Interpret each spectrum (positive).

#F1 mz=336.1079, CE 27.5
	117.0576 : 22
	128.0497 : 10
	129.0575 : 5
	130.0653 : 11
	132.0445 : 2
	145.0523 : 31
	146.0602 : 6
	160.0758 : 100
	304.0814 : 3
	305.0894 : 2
The ion is C16H18NO7+.
Fragment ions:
117.0576: C8H7N+•
128.0497: C9H6N+
130.0653: C9H8N+
145.0523: C9H7NO+•
146.0602: C9H8NO+
160.0758: C10H10NO+

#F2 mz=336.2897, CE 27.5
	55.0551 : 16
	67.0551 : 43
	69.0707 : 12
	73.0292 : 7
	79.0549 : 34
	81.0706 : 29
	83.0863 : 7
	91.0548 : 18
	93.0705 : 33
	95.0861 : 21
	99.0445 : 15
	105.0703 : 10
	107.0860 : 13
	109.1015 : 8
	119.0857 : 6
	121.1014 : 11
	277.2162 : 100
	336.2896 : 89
C21H38NO2+; most likely C21H38NO2 as [M]+. No structure assigned. Class: Organonitrogen compounds.
Fragment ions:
55.0551: C4H7+
67.0551: C5H7+
69.0707: C5H9+
73.0292: C3H5O2+
79.0549: C6H7+
81.0706: C6H9+
83.0863: C6H11+
91.0548: C7H7+
93.0705: C7H9+
95.0861: C7H11+
99.0445: C5H7O2+
105.0703: C8H9+
107.0860: C8H11+
109.1015: C8H13+
119.0857: C9H11+
121.1014: C9H13+
277.2162: C18H29O2+ (C3H9N lost)
336.2896: precursor

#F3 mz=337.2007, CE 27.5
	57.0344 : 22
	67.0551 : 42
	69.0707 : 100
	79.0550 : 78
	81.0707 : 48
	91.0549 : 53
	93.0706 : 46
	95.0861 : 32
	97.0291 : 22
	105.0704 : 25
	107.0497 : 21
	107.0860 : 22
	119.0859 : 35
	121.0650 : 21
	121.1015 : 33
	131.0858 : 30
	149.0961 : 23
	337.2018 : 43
The ion is C19H29O5+.
Fragment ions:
57.0344: C3H5O+
67.0551: C5H7+
69.0707: C5H9+
79.0550: C6H7+
81.0707: C6H9+
91.0549: C7H7+
93.0706: C7H9+
95.0861: C7H11+
97.0291: C5H5O2+
105.0704: C8H9+
107.0497: C7H7O+
107.0860: C8H11+
119.0859: C9H11+
121.0650: C8H9O+
121.1015: C9H13+
131.0858: C10H11+
149.0961: C10H13O+
337.2018: precursor

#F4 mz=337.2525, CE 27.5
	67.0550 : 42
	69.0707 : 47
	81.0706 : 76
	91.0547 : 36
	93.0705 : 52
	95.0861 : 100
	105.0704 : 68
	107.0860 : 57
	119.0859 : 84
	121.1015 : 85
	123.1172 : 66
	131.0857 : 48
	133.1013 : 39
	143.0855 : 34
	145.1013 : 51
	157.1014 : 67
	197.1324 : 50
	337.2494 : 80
No confident match or formula.

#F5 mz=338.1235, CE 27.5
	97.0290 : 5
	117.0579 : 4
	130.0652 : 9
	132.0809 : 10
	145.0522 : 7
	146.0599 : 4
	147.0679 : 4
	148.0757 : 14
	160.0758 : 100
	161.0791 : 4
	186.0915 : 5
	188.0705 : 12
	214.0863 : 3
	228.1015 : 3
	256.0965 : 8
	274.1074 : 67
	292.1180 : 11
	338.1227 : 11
C16H20NO7+; most likely C16H19NO7 as [M+H]+. No structure assigned.
Candidates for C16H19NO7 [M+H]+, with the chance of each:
COc1cccc2[nH]cc(CC3(O)C(=O)OC(C(O)CO)C3O)c12 (49%)
COc1cccc2c1c(CC(=O)O)cn2C1OC(CO)C(O)C1O (in silico) (3%)
not listed (48%)
Fragment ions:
97.0290: C5H5O2+
130.0652: C9H8N+
132.0809: C9H10N+
146.0599: C9H8NO+
148.0757: C9H10NO+
160.0758: C10H10NO+
186.0915: C12H12NO+
188.0705: C11H10NO2+
256.0965: C15H14NO3+ (CH6O4 lost)
274.1074: C15H16NO4+ (CH2O2 + H2O lost)
292.1180: C15H18NO5+ (CH2O2 lost)
338.1227: precursor

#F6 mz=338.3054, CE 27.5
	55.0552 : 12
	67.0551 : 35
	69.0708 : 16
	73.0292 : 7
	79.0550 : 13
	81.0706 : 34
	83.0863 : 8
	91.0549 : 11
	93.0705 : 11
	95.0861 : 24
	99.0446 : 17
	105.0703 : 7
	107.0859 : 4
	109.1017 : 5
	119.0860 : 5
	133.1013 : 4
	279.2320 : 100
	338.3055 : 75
C21H40NO2+; most likely C21H40NO2 as [M]+. No structure assigned.
Fragment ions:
55.0552: C4H7+
67.0551: C5H7+
69.0708: C5H9+
73.0292: C3H5O2+
79.0550: C6H7+
81.0706: C6H9+
83.0863: C6H11+
91.0549: C7H7+
93.0705: C7H9+
95.0861: C7H11+
99.0446: C5H7O2+
105.0703: C8H9+
107.0859: C8H11+
109.1017: C8H13+
119.0860: C9H11+
279.2320: C18H31O2+ (C3H9N lost)
338.3055: precursor

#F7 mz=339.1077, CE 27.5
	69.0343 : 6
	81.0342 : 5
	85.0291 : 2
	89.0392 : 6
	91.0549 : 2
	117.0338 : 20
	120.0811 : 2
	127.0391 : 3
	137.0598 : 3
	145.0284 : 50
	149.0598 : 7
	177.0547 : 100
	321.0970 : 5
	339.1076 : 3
The ion is C16H19O8+. Class: Cinnamic acids and derivatives.
Fragment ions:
69.0343: C4H5O+
81.0342: C5H5O+
89.0392: C7H5+
117.0338: C8H5O+
145.0284: C9H5O2+
149.0598: C9H9O2+
177.0547: C10H9O3+
321.0970: C16H17O7+ (H2O lost)
339.1076: precursor

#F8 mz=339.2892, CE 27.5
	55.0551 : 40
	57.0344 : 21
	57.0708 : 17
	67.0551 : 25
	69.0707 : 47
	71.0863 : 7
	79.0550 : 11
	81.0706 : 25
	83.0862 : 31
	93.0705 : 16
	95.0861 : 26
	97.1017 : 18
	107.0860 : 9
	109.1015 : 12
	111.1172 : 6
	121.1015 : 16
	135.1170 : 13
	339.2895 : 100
C21H39O3+; most likely C21H40O4 as [M+H-H2O]+. No structure assigned. Class: Glycerolipids.
Fragment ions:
55.0551: C4H7+
57.0344: C3H5O+
57.0708: C4H9+
67.0551: C5H7+
69.0707: C5H9+
71.0863: C5H11+
79.0550: C6H7+
81.0706: C6H9+
83.0862: C6H11+
93.0705: C7H9+
95.0861: C7H11+
97.1017: C7H13+
107.0860: C8H11+
109.1015: C8H13+
111.1172: C8H15+
121.1015: C9H13+
135.1170: C10H15+
339.2895: precursor

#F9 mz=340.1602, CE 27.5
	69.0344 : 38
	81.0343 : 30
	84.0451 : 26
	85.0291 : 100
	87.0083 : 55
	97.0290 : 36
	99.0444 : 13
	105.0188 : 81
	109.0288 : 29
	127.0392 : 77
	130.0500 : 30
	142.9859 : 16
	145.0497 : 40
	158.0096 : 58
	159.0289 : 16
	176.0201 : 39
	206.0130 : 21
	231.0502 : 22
The ion is C13H26NO9+.
Fragment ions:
69.0344: C4H5O+
81.0343: C5H5O+
85.0291: C4H5O2+
87.0083: C3H3O3+
97.0290: C5H5O2+
99.0444: C5H7O2+
105.0188: C3H5O4+
109.0288: C6H5O2+
127.0392: C6H7O3+
145.0497: C6H9O4+
158.0096: C5H4NO5+
159.0289: C6H7O5+
176.0201: C5H6NO6+

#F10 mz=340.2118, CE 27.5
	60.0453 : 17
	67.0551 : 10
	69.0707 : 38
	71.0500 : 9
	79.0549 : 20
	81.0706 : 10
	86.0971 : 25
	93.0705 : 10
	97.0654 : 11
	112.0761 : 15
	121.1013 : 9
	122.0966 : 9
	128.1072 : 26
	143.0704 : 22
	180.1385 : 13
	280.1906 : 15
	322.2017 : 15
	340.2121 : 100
The ion is C18H30NO5+.
Fragment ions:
60.0453: C2H6NO+
67.0551: C5H7+
69.0707: C5H9+
71.0500: C4H7O+
79.0549: C6H7+
81.0706: C6H9+
86.0971: C5H12N+
93.0705: C7H9+
97.0654: C6H9O+
112.0761: C6H10NO+
121.1013: C9H13+
122.0966: C8H12N+
128.1072: C7H14NO+
143.0704: C7H11O3+
180.1385: C11H18NO+
280.1906: C16H26NO3+ (C2H4O2 lost)
322.2017: C18H28NO4+ (H2O lost)
340.2121: precursor

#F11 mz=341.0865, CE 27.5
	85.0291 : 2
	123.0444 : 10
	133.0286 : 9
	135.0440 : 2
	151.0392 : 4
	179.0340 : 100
[M+H]+ of Esculin (C15H16O9); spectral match. O=c1ccc2cc(OC3OC(CO)C(O)C(O)C3O)c(O)cc2o1 Alternative with the same formula: Cichoriin (O=c1ccc2cc(O)c(OC3OC(CO)C(O)C(O)C3O)cc2o1). Class: Phenylpropanoids and polyketides > Coumarins and derivatives.
Fragment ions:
85.0291: C4H5O2+
123.0444: C7H7O2+
133.0286: C8H5O2+
135.0440: C8H7O2+
151.0392: C8H7O3+
179.0340: C9H7O4+

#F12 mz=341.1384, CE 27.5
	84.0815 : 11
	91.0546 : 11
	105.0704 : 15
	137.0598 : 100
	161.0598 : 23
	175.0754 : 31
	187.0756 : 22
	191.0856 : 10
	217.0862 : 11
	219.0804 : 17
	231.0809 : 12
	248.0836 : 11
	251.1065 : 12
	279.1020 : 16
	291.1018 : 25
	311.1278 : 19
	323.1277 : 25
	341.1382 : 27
Level 4: C20H21O5+.
Fragment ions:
91.0546: C7H7+
105.0704: C8H9+
137.0598: C8H9O2+
161.0598: C10H9O2+
175.0754: C11H11O2+
187.0756: C12H11O2+
191.0856: C15H11+
217.0862: C13H13O3+
219.0804: C16H11O+
231.0809: C17H11O+
248.0836: C17H12O2+•
251.1065: C17H15O2+ (C3H6O3 lost)
279.1020: C18H15O3+ (C2H6O2 lost)
291.1018: C19H15O3+ (CH6O2 lost)
311.1278: C19H19O4+ (CH2O lost)
323.1277: C20H19O4+ (H2O lost)
341.1382: precursor

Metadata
Study organism: Raphanus sativus
Mass spectrometer: Q Exactive
Title: Reference metabolome of Raphanus sativus, several tissues, redundant spectra removed
